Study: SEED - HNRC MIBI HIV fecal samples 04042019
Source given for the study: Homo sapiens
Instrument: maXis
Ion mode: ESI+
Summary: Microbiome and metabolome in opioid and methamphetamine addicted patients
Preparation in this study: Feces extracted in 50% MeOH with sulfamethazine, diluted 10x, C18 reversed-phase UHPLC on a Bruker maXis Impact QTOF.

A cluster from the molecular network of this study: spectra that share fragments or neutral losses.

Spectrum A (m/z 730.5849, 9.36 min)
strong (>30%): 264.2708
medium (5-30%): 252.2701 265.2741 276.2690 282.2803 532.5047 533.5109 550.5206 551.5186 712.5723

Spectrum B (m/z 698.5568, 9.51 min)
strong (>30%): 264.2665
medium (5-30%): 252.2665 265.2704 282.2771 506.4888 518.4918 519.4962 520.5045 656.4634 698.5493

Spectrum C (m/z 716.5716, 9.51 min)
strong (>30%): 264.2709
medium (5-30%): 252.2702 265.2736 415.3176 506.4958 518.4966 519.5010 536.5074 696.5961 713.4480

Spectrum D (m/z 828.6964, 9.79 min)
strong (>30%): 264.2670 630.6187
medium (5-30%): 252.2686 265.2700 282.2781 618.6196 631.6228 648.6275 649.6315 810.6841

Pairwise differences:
D vs A: delta m/z 98.1115, +C7H14
D vs C: delta m/z 112.1248, +C8H16
C vs B: delta m/z 18.0148, +H2O

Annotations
D: C48H94NO9+; most likely C48H93NO9 as [M+H]+. No structure assigned. Class: Sphingolipids.
A: Main product ions: 712.5723 C41H78NO8+, 550.5206 C35H68NO3+, 264.2708 C18H34N+. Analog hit: HexCer 35:1;O2 | [M+H]+ | delta +15.9949 | +O. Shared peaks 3, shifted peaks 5. That gives C41H79NO9 ([M+H]+). The scaffold is a hypothesis.
C: Main product ions: 518.4966 C34H64NO2+, 264.2709 C18H34N+, 252.2702 C17H34N+. C40H78NO9+; most likely C40H77NO9 as [M+H]+. No structure assigned. Class: Sphingolipids.
B: Lipid: HexCer 18:1;O2/16:1 (C40H75NO8, [M+H]+).
